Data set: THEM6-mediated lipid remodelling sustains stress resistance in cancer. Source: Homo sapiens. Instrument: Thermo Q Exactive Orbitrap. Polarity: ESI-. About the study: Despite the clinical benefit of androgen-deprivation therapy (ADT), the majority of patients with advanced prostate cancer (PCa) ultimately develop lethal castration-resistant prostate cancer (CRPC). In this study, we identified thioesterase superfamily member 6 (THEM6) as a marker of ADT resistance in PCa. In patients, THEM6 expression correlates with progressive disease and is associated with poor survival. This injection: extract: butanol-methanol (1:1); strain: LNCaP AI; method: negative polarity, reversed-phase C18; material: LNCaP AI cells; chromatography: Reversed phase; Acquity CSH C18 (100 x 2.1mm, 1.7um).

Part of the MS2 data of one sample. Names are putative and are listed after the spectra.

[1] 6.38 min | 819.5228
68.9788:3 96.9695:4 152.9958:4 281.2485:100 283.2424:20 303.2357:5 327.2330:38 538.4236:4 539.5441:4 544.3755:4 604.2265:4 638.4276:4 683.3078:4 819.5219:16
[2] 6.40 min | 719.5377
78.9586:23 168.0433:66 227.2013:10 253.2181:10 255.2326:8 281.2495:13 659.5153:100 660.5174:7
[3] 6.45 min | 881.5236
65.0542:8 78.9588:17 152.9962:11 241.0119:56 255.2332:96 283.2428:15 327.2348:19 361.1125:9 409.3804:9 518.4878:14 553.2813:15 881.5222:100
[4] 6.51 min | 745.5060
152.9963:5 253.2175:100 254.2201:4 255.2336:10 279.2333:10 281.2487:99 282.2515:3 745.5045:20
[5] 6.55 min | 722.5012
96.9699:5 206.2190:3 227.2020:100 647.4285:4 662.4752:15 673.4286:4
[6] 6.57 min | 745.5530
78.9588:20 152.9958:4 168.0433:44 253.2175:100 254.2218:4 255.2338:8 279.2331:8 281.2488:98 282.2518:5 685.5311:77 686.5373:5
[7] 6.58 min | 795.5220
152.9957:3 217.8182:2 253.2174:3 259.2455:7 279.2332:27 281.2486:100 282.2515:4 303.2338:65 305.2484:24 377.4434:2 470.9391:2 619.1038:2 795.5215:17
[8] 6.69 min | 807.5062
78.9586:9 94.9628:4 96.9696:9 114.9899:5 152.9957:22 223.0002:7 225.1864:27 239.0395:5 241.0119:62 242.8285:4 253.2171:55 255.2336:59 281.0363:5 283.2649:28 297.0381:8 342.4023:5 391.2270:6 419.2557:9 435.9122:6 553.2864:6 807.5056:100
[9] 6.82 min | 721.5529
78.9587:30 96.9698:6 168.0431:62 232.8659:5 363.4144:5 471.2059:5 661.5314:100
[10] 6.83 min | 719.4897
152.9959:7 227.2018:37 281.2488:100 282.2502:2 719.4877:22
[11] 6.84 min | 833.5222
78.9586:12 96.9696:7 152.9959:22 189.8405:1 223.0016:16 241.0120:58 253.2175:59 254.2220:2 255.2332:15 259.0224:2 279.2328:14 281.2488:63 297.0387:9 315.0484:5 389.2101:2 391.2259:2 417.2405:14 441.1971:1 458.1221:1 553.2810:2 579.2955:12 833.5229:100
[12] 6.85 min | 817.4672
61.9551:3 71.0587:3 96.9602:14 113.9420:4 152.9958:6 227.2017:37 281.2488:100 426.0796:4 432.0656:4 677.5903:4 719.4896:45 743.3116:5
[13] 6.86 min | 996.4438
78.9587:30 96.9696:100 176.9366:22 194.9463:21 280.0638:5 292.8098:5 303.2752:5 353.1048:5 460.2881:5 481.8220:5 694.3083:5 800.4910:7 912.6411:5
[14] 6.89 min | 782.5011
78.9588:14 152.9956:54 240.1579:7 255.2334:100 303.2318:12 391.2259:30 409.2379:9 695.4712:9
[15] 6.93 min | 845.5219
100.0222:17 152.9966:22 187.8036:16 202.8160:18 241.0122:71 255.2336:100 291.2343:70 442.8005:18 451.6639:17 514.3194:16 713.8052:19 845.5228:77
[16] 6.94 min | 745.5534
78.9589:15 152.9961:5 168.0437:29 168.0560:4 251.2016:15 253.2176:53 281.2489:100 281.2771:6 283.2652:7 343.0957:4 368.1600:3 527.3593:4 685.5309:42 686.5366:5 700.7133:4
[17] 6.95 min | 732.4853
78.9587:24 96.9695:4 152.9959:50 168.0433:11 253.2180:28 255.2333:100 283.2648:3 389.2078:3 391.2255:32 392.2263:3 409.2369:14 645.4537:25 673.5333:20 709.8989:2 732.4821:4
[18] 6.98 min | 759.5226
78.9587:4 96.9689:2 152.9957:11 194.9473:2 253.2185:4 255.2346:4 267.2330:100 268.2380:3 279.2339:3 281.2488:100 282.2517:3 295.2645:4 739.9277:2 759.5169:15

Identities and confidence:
1 (819.5228): PG 18:1_22:6, C46H77O10P, [M-H]-; phosphatidylglycerol (or its isomer BMP) by its class-specific fragments.
Peak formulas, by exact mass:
  96.9695 H2O4P-
  152.9958 C3H6O5P-
  281.2485 C18H33O2-
  283.2424 C21H31-
  327.2330 C22H31O2-
  819.5219 C46H76O10P- (precursor)
2 (719.5377): Fragments are those of a sphingomyelin. Mass fits SM 32:1;O2, C37H75N2O6P, as [M+HCOO]-.
Peak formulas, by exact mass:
  78.9586 O3P-
  168.0433 C4H11NO4P-
  227.2013 C14H27O2-
  253.2181 C16H29O2-
  255.2326 C16H31O2-
  281.2495 C18H33O2-
  659.5153 C36H72N2O6P-
3 (881.5236): PI 16:0_22:6, C47H79O13P, [M-H]-; phosphatidylinositol by its class-specific fragments.
Peak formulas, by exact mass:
  78.9588 O3P-
  152.9962 C3H6O5P-
  241.0119 C6H10O8P-
  255.2332 C16H31O2-
  283.2428 C21H31-
  518.4878 C38H62-•
  881.5222 C47H78O13P- (precursor)
4 (745.5060): Lipid: PG 16:1_18:1 (C40H75O10P, [M-H]-).
Peak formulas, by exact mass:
  152.9963 C3H6O5P-
  253.2175 C16H29O2-
  255.2336 C16H31O2-
  279.2333 C18H31O2-
  281.2487 C18H33O2-
  745.5045 C40H74O10P- (precursor)
5 (722.5012): phosphatidylcholine; PC 14:0_14:0; C36H72NO8P; [M+HCOO]-.
Peak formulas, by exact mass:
  96.9699 H2O4P-
  227.2020 C14H27O2-
  662.4752 C35H69NO8P-
6 (745.5530): [M+HCOO]- of SM 34:2;O2, C39H77N2O6P (rule-based lipid annotation).
Peak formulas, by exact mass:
  78.9588 O3P-
  152.9958 C3H6O5P-
  168.0433 C4H11NO4P-
  253.2175 C16H29O2-
  255.2338 C16H31O2-
  279.2331 C18H31O2-
  281.2488 C18H33O2-
  685.5311 C38H74N2O6P-
7 (795.5220): Fragments are those of a phosphatidylglycerol (or its isomer BMP). Mass fits PG 38:5, C44H77O10P, as [M-H]-.
Peak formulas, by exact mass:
  279.2332 C18H31O2-
  281.2486 C18H33O2-
  303.2338 C20H31O2-
  305.2484 C20H33O2-
  795.5215 C44H76O10P- (precursor)
8 (807.5062): phosphatidylinositol; PI 32:1; C41H77O13P; [M-H]-.
Peak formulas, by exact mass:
  78.9586 O3P-
  96.9696 H2O4P-
  152.9957 C3H6O5P-
  225.1864 C14H25O2-
  241.0119 C6H10O8P-
  253.2171 C16H29O2-
  255.2336 C16H31O2-
  283.2649 C18H35O2-
  297.0381 C9H14O9P-
  419.2557 C21H40O6P-
  807.5056 C41H76O13P- (precursor)
9 (721.5529): Fragments are those of a sphingomyelin. Mass fits SM 32:0;O2, C37H77N2O6P, as [M+HCOO]-.
Peak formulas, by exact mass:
  78.9587 O3P-
  96.9698 H2O4P-
  168.0431 C4H11NO4P-
  661.5314 C36H74N2O6P-
10 (719.4897): Lipid: PG 14:0_18:1 (C38H73O10P, [M-H]-). May be an in-source fragment of 12.
Peak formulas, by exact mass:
  152.9959 C3H6O5P-
  227.2018 C14H27O2-
  281.2488 C18H33O2-
  719.4877 C38H72O10P- (precursor)
11 (833.5222): phosphatidylinositol; PI 16:1_18:1; C43H79O13P; [M-H]-.
Peak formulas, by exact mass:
  78.9586 O3P-
  96.9696 H2O4P-
  152.9959 C3H6O5P-
  223.0016 C6H8O7P-
  241.0120 C6H10O8P-
  253.2175 C16H29O2-
  255.2332 C16H31O2-
  279.2328 C18H31O2-
  281.2488 C18H33O2-
  297.0387 C9H14O9P-
  315.0484 C9H16O10P-
  417.2405 C21H38O6P-
  579.2955 C27H48O11P-
  833.5229 C43H78O13P- (precursor)
12 (817.4672): No confident match or formula.
13 (996.4438): No confident match or formula.
14 (782.5011): Fragments are those of a phosphatidylserine. Mass fits PS 16:0_20:4, C42H74NO10P, as [M-H]-.
Peak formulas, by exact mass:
  78.9588 O3P-
  152.9956 C3H6O5P-
  255.2334 C16H31O2-
  391.2259 C19H36O6P-
15 (845.5219): Fragments are those of a phosphatidylinositol. Mass fits PI 16:0_19:3, C44H79O13P, as [M-H]-.
Peak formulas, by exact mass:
  152.9966 C3H6O5P-
  241.0122 C6H10O8P-
  255.2336 C16H31O2-
  291.2343 C19H31O2-
  845.5228 C44H78O13P- (precursor)
16 (745.5534): SM 34:2;O2, C39H77N2O6P, [M+HCOO]-; sphingomyelin by its class-specific fragments.
Peak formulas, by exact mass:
  78.9589 O3P-
  152.9961 C3H6O5P-
  168.0437 C4H11NO4P-
  251.2016 C16H27O2-
  253.2176 C16H29O2-
  281.2489 C18H33O2-
  283.2652 C18H35O2-
  685.5309 C38H74N2O6P-
17 (732.4853): phosphatidylserine; PS 16:0_16:1; C38H72NO10P; [M-H]-.
Peak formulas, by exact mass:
  78.9587 O3P-
  152.9959 C3H6O5P-
  168.0433 C4H11NO4P-
  253.2180 C16H29O2-
  255.2333 C16H31O2-
  391.2255 C19H36O6P-
  409.2369 C19H38O7P-
  732.4821 C38H71NO10P- (precursor)
18 (759.5226): PG 17:1_18:1, C41H77O10P, [M-H]-; phosphatidylglycerol (or its isomer BMP) by its class-specific fragments.
Peak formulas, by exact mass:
  152.9957 C3H6O5P-
  253.2185 C16H29O2-
  267.2330 C17H31O2-
  281.2488 C18H33O2-
  759.5169 C41H76O10P- (precursor)
